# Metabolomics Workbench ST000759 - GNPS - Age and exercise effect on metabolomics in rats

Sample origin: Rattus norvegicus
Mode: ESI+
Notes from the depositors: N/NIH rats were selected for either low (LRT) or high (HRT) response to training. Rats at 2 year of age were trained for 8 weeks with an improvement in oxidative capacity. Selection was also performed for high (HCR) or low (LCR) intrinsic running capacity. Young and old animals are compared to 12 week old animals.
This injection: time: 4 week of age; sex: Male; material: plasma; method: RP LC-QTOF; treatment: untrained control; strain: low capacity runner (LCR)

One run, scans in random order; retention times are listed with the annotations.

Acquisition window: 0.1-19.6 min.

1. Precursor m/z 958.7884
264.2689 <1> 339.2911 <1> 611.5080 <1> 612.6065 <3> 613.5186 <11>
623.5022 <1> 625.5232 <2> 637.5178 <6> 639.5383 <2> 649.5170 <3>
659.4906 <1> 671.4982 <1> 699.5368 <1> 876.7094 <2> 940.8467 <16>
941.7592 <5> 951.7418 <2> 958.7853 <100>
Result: Assigned ions: 941.7592 C62H101O6+, 876.7094 C56H94NO6+, 649.5170 C43H69O4+, 639.5383 C42H71O4+, 637.5178 C42H69O4+, 613.5186 C40H69O4+. Level 3: TG 59:10 | C62H100O6 | [M+NH4]+. Sum composition; the individual chains are not resolved. Eluted at 606 s.

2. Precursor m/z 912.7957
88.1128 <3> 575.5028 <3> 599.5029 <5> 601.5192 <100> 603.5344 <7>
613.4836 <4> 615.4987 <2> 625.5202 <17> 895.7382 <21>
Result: Peaks explained: 625.5202 C41H69O4+, 601.5192 C39H69O4+. Likely formula C58H102O6 ([M+NH4]+, ion C58H106NO6+). Estimated probability 0.98. Eluted at 587 s.

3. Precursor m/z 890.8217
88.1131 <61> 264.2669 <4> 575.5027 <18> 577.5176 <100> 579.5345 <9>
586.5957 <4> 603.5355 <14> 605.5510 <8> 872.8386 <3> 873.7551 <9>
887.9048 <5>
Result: Composition C56H108NO6+; not identified further. Estimated probability 1.00. Eluted at 608 s.

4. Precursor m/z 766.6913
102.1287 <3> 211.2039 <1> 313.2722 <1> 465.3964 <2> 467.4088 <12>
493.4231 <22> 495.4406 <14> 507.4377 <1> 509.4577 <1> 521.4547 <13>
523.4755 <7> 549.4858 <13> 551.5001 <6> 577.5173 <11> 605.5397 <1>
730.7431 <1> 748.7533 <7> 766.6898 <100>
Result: Composition C47H92NO6+; not identified further. Estimated probability 1.00. Eluted at 590 s.

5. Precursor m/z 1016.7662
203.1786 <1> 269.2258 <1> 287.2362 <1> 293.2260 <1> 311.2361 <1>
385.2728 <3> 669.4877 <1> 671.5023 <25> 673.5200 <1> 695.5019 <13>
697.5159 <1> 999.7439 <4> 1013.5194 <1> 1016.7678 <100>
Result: Likely formula C67H98O6 ([M+NH4]+, ion C67H102NO6+). Estimated probability 0.99. Eluted at 583 s.

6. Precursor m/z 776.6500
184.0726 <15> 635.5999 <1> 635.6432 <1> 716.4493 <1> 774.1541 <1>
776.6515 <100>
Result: Level 3: PC O-36:0 | C44H90NO7P | [M+H]+. Eluted at 500 s.

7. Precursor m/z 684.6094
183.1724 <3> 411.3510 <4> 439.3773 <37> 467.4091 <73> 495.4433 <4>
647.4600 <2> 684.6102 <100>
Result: Fragments: 467.4091 C29H55O4+, 439.3773 C27H51O4+. Likely formula C41H78O6 ([M+NH4]+, ion C41H82NO6+). Estimated probability 1.00. Eluted at 542 s.

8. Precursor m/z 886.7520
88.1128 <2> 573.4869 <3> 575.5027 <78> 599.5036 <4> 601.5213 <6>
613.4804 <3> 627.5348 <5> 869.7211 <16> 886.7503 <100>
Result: Ion formula probably C55H100NO7+. Eluted at 582 s.

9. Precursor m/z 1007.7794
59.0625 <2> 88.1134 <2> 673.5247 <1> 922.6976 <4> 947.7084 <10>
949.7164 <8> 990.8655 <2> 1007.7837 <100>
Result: Composition C65H103N2O6+; not identified further. This ion alone may not settle the call. Estimated probability 0.96. Eluted at 583 s.

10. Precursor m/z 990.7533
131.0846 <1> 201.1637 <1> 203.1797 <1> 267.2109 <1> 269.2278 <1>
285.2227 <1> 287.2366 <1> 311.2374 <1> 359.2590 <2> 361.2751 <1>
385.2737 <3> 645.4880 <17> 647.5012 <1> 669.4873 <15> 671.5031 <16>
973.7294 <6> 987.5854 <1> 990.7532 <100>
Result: Fragments: 973.7294 C65H97O6+, 671.5031 C45H67O4+, 669.4873 C45H65O4+, 645.4880 C43H65O4+. Likely formula C65H96O6 ([M+NH4]+, ion C65H100NO6+). Estimated probability 1.00. Eluted at 575 s.

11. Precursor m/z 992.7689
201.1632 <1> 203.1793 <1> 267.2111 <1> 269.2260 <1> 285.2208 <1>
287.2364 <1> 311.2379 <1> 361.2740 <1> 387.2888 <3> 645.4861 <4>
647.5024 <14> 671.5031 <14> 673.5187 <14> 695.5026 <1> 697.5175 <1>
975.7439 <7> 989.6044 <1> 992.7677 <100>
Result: Main product ions: 673.5187 C45H69O4+, 671.5031 C45H67O4+, 647.5024 C43H67O4+. [M+NH4]+ of TG 62:14, C65H98O6 (rule-based lipid annotation). Only the total of carbons and double bonds is known. Eluted at 583 s.

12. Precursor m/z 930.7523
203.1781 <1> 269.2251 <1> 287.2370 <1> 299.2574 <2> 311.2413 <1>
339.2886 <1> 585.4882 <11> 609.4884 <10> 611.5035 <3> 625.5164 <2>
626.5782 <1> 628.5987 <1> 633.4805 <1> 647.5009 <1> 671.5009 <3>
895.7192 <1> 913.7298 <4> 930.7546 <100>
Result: triacylglycerol; TG 57:10; C60H96O6; [M+NH4]+. Only the total of carbons and double bonds is known. Eluted at 592 s.
